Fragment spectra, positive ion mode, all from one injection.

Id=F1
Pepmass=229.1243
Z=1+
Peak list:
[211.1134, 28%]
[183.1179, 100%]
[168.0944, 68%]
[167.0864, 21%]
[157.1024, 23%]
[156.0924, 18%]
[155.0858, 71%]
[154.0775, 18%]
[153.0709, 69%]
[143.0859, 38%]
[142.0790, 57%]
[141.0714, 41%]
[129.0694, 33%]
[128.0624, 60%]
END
Ion formula C15H17O2+; adduct and structure open. Class: Prenol lipids. Eluted at 2.7 min.

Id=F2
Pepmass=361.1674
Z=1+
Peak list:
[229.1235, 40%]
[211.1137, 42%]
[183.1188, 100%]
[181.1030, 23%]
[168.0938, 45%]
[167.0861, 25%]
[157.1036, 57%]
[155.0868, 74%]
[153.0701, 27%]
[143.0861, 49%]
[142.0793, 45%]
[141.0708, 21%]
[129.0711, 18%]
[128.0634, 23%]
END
Ion formula C20H25O6+; adduct and structure open. Class: Prenol lipids. Eluted at 2.7 min.
Candidates, with the chance of each: Cnicin, C=C(C(=O)OC1CC(C)=CCCC(CO)=CC2OC(=O)C(=C)C21)C(O)CO as [M+H-H2O]+: 30%; C=C1C(=O)OC2C3C(C)=CCC3=C(C)CC(OC(=O)C(=CCO)CO)C12 as [M+H]+: 4%; C=C1C(=O)OC2C3C(C)=CCC3=C(CO)CC(OC(=O)C(=CC)CO)C12 as [M+H]+: 3%; none of these: 63%

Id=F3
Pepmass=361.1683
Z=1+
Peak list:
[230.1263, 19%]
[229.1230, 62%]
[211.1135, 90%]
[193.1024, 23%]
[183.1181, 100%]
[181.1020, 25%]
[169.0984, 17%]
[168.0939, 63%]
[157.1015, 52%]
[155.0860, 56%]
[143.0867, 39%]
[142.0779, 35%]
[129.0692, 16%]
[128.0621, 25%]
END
Ion formula C20H25O6+; adduct and structure open. Class: Prenol lipids. Eluted at 3.1 min.
Candidates, with the chance of each: Cnicin, C=C(C(=O)OC1CC(C)=CCCC(CO)=CC2OC(=O)C(=C)C21)C(O)CO as [M+H-H2O]+: 30%; C=C1C(=O)OC2C3C(C)=CCC3=C(C)CC(OC(=O)C(=CCO)CO)C12 as [M+H]+: 4%; C=C1C(=O)OC2C3C(C)=CCC3=C(CO)CC(OC(=O)C(=CC)CO)C12 as [M+H]+: 3%; none of these: 63%

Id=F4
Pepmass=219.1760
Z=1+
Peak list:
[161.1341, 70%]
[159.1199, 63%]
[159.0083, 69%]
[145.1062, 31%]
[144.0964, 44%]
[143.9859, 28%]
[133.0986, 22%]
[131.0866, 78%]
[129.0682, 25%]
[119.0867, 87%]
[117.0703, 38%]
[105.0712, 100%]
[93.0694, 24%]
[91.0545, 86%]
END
Ion formula C15H23O+; adduct and structure open. Eluted at 3.9 min.
Candidates for C15H24O2 [M+H-H2O]+, with the chance of each: CC1(CO)CCCC2(C)C3=C(CCC12)COC3: 14%; none of these: 86%

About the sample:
Instrument: Maxis II HD Bruker q-TOF
Study design: A library of pure natural product standards isolated from various species was analyzed by untargeted LC-MS/MS in positive ion mode to build spectral libraries. of 96-well plates were pooled by column, and blank runs are included.
Run details: run type: standard
Dataset: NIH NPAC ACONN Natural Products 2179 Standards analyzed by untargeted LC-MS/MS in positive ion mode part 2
Keywords: Standards, Natural Products, NIH, Spectral libraries, Pure compounds
MassIVE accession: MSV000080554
